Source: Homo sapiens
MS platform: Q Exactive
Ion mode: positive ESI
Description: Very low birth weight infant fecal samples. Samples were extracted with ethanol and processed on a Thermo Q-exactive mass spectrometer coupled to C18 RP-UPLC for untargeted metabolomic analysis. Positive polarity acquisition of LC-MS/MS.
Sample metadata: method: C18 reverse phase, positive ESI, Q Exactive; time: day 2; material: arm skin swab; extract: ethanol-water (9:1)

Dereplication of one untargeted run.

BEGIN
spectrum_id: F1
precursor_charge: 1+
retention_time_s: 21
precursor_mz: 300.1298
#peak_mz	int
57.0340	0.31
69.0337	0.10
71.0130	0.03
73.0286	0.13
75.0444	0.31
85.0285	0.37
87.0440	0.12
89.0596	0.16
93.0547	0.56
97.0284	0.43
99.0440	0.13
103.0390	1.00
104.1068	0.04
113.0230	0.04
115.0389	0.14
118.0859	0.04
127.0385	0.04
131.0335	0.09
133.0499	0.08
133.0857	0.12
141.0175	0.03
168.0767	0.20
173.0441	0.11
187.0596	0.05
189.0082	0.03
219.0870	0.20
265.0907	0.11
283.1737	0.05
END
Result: Likely formula C10H18O9 ([M+NH4]+, ion C10H22NO9+).
Fragment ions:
265.0907 = C10H17O8+ (H2O + NH3 lost)
219.0870 = C9H15O6+ (CH7NO3 lost)
187.0596 = C8H11O5+
173.0441 = C7H9O5+
133.0857 = C6H13O3+
133.0499 = C5H9O4+
131.0335 = C5H7O4+
115.0389 = C5H7O3+
103.0390 = C4H7O3+
99.0440 = C5H7O2+
97.0284 = C5H5O2+
93.0547 = C3H9O3+
89.0596 = C4H9O2+
87.0440 = C4H7O2+
85.0285 = C4H5O2+
75.0444 = C3H7O2+
73.0286 = C3H5O2+
69.0337 = C4H5O+
57.0340 = C3H5O+

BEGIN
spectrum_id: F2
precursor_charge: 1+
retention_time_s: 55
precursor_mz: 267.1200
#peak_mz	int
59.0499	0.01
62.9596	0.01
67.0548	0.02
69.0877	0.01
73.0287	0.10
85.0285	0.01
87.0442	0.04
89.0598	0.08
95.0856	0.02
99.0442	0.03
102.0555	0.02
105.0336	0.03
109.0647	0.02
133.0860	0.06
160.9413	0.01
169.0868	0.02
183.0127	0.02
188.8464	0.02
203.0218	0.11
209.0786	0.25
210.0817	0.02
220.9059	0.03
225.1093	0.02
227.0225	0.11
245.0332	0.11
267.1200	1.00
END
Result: Likely formula C12H20O5 ([M+Na]+, ion C12H20NaO5+).
Fragment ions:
267.1200 = C12H20NaO5+ (precursor)
225.1093 = C10H18NaO4+ (C2H2O lost)
209.0786 = C9H14NaO4+ (C3H6O lost)
169.0868 = C9H13O3+ (C3H7NaO2 lost)
133.0860 = C6H13O3+
109.0647 = C7H9O+
105.0336 = C7H5O+
99.0442 = C5H7O2+
95.0856 = C7H11+
89.0598 = C4H9O2+
87.0442 = C4H7O2+
85.0285 = C4H5O2+
73.0287 = C3H5O2+
67.0548 = C5H7+
59.0499 = C3H7O+

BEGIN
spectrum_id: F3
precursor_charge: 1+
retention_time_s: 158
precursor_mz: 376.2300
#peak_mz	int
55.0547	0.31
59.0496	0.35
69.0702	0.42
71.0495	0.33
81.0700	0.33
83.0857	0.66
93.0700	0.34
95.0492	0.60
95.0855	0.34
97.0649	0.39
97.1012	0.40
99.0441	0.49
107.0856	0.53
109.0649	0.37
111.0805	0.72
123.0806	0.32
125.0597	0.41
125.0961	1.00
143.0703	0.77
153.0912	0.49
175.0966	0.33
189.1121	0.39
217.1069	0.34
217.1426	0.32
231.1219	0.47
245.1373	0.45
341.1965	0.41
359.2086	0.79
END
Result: Likely formula C18H30O7 ([M+NH4]+, ion C18H34NO7+).
Fragment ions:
359.2086 = C18H31O7+ (NH3 lost)
341.1965 = C18H29O6+ (H2O + NH3 lost)
245.1373 = C12H21O5+
231.1219 = C11H19O5+
217.1426 = C11H21O4+
217.1069 = C10H17O5+
189.1121 = C9H17O4+
175.0966 = C8H15O4+
153.0912 = C9H13O2+
143.0703 = C7H11O3+
125.0961 = C8H13O+
125.0597 = C7H9O2+
123.0806 = C8H11O+
111.0805 = C7H11O+
109.0649 = C7H9O+
107.0856 = C8H11+
99.0441 = C5H7O2+
97.1012 = C7H13+
97.0649 = C6H9O+
95.0855 = C7H11+
95.0492 = C6H7O+
93.0700 = C7H9+
83.0857 = C6H11+
81.0700 = C6H9+
71.0495 = C4H7O+
69.0702 = C5H9+
59.0496 = C3H7O+
55.0547 = C4H7+

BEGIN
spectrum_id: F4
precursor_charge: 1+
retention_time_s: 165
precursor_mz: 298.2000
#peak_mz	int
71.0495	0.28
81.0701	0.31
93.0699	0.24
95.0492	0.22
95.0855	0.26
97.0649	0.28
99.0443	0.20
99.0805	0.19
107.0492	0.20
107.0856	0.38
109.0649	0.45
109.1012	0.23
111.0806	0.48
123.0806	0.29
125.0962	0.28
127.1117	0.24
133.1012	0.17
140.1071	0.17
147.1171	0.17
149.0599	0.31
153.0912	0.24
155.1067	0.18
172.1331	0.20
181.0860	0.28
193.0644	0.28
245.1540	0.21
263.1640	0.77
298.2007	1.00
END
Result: Ion formula C16H28NO4+; adduct and structure open.
Fragment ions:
298.2007 = C16H28NO4+ (precursor)
263.1640 = C16H23O3+ (H2O + NH3 lost)
245.1540 = C16H21O2+ (2 H2O + NH3 lost)
181.0860 = C10H13O3+
172.1331 = C9H18NO2+
155.1067 = C9H15O2+
153.0912 = C9H13O2+
149.0599 = C9H9O2+
147.1171 = C11H15+
133.1012 = C10H13+
127.1117 = C8H15O+
125.0962 = C8H13O+
123.0806 = C8H11O+
111.0806 = C7H11O+
109.1012 = C8H13+
109.0649 = C7H9O+
107.0856 = C8H11+
107.0492 = C7H7O+
99.0805 = C6H11O+
99.0443 = C5H7O2+
97.0649 = C6H9O+
95.0855 = C7H11+
95.0492 = C6H7O+
93.0699 = C7H9+
81.0701 = C6H9+
71.0495 = C4H7O+

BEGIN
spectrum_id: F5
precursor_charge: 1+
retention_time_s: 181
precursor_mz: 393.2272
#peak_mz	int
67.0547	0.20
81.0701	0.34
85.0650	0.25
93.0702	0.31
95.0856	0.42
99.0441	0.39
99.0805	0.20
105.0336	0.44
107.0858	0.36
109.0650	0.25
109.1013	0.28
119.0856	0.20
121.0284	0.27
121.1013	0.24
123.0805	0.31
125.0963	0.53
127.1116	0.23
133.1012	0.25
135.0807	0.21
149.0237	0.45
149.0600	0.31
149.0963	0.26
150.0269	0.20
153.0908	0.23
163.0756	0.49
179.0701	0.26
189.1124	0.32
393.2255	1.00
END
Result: Likely formula C22H32O6 ([M+H]+, ion C22H33O6+).
Fragment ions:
393.2255 = C22H33O6+ (precursor)
189.1124 = C9H17O4+
179.0701 = C10H11O3+
163.0756 = C10H11O2+
153.0908 = C9H13O2+
149.0963 = C10H13O+
149.0600 = C9H9O2+
149.0237 = C8H5O3+
135.0807 = C9H11O+
133.1012 = C10H13+
127.1116 = C8H15O+
125.0963 = C8H13O+
123.0805 = C8H11O+
121.1013 = C9H13+
121.0284 = C7H5O2+
119.0856 = C9H11+
109.1013 = C8H13+
109.0650 = C7H9O+
107.0858 = C8H11+
105.0336 = C7H5O+
99.0805 = C6H11O+
99.0441 = C5H7O2+
95.0856 = C7H11+
93.0702 = C7H9+
85.0650 = C5H9O+
81.0701 = C6H9+
67.0547 = C5H7+

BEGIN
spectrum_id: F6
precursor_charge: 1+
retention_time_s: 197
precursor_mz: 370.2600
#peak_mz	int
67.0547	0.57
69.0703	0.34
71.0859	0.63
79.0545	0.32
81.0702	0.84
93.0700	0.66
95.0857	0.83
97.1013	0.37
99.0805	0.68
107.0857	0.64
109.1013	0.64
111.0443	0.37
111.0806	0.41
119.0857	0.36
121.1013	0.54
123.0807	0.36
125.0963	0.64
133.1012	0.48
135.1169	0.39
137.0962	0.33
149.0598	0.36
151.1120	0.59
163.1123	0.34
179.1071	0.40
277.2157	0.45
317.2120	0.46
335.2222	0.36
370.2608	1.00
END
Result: Best ion formula, uncertain: C20H36NO5+. This ion alone may not settle the call.
Fragment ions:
370.2608 = C20H36NO5+ (precursor)
335.2222 = C20H31O4+ (H2O + NH3 lost)
317.2120 = C20H29O3+ (2 H2O + NH3 lost)
277.2157 = C18H29O2+ (C2H7NO3 lost)
179.1071 = C11H15O2+
163.1123 = C11H15O+
151.1120 = C10H15O+
149.0598 = C9H9O2+
137.0962 = C9H13O+
135.1169 = C10H15+
133.1012 = C10H13+
125.0963 = C8H13O+
123.0807 = C8H11O+
121.1013 = C9H13+
119.0857 = C9H11+
111.0806 = C7H11O+
111.0443 = C6H7O2+
109.1013 = C8H13+
107.0857 = C8H11+
99.0805 = C6H11O+
97.1013 = C7H13+
95.0857 = C7H11+
93.0700 = C7H9+
81.0702 = C6H9+
79.0545 = C6H7+
71.0859 = C5H11+
69.0703 = C5H9+
67.0547 = C5H7+

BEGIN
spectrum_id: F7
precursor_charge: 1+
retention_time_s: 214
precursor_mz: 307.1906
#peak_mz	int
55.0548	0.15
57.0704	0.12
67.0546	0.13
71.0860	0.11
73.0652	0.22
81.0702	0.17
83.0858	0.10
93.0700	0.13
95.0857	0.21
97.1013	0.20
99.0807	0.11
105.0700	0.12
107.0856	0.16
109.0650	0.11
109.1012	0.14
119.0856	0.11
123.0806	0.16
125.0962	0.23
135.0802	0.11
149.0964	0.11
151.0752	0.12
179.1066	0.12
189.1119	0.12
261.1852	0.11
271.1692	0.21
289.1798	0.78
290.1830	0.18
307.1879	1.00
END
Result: No annotation.

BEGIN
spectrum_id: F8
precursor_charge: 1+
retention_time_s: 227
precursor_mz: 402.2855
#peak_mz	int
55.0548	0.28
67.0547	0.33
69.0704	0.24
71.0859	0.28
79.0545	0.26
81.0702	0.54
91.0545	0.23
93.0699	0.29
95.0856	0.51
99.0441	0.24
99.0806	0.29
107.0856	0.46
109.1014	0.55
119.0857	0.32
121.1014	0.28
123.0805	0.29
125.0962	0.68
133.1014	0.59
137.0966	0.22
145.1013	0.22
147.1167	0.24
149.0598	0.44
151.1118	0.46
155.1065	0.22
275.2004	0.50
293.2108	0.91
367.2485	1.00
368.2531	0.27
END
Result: Likely formula C21H36O6 ([M+NH4]+, ion C21H40NO6+).
Fragment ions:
367.2485 = C21H35O5+ (H2O + NH3 lost)
293.2108 = C18H29O3+
275.2004 = C18H27O2+
155.1065 = C9H15O2+
151.1118 = C10H15O+
149.0598 = C9H9O2+
147.1167 = C11H15+
145.1013 = C11H13+
137.0966 = C9H13O+
133.1014 = C10H13+
125.0962 = C8H13O+
123.0805 = C8H11O+
121.1014 = C9H13+
119.0857 = C9H11+
109.1014 = C8H13+
107.0856 = C8H11+
99.0806 = C6H11O+
99.0441 = C5H7O2+
95.0856 = C7H11+
93.0699 = C7H9+
91.0545 = C7H7+
81.0702 = C6H9+
79.0545 = C6H7+
71.0859 = C5H11+
69.0704 = C5H9+
67.0547 = C5H7+
55.0548 = C4H7+

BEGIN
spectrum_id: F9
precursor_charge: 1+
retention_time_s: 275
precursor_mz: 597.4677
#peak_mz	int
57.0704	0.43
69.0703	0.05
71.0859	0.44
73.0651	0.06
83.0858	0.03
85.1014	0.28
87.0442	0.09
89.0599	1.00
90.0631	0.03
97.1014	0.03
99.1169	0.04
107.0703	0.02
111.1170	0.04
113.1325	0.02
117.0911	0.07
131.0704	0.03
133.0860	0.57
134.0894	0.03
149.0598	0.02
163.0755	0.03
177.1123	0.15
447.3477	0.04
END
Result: Ion formula C30H65N2O9+; adduct and structure open. This ion alone may not settle the call.
Fragment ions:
177.1123 = C8H17O4+
133.0860 = C6H13O3+
117.0911 = C6H13O2+
89.0599 = C4H9O2+
87.0442 = C4H7O2+
85.1014 = C6H13+
73.0651 = C4H9O+
71.0859 = C5H11+
69.0703 = C5H9+
57.0704 = C4H9+

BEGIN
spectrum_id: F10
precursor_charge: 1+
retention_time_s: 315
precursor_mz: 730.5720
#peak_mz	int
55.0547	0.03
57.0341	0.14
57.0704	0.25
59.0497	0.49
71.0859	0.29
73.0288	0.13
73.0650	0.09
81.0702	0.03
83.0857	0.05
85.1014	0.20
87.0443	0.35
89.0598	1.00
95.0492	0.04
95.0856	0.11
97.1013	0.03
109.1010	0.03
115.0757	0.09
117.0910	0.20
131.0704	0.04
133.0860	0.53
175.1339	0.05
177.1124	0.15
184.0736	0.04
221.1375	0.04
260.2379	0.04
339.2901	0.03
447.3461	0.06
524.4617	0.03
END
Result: Likely formula C37H76O12 ([M+NH4]+, ion C37H80NO12+). Likely class: Organooxygen compounds.
Ranked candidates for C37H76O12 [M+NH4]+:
CCCCCCCCCCCCCCCOCCOCCOCCOCCOCCOCCOCCOCCOCCOCCOCCO (0.53)
something else (0.47)
Fragment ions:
177.1124 = C8H17O4+
175.1339 = C9H19O3+
133.0860 = C6H13O3+
117.0910 = C6H13O2+
115.0757 = C6H11O2+
95.0856 = C7H11+
89.0598 = C4H9O2+
87.0443 = C4H7O2+
85.1014 = C6H13+
83.0857 = C6H11+
73.0650 = C4H9O+
73.0288 = C3H5O2+
71.0859 = C5H11+
59.0497 = C3H7O+
57.0704 = C4H9+
57.0341 = C3H5O+

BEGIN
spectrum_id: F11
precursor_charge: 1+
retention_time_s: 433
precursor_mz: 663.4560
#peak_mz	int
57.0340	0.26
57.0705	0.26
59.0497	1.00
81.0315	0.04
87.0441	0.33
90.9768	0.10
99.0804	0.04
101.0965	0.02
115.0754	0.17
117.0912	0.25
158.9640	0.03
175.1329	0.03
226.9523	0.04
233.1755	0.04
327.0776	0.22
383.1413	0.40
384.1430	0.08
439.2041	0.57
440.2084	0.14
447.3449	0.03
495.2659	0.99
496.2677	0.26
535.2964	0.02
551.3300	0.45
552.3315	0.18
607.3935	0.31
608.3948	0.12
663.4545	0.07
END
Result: Formula C42H63O4P ([M+H]+), rings plus double bonds: 12. No structure assigned.
Fragment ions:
663.4545 = C42H64O4P+ (precursor)
607.3935 = C38H56O4P+ (C4H8 lost)
551.3300 = C34H48O4P+
495.2659 = C30H40O4P+
439.2041 = C26H32O4P+
383.1413 = C22H24O4P+
327.0776 = C18H16O4P+
99.0804 = C6H11O+
59.0497 = C3H7O+
57.0705 = C4H9+
57.0340 = C3H5O+
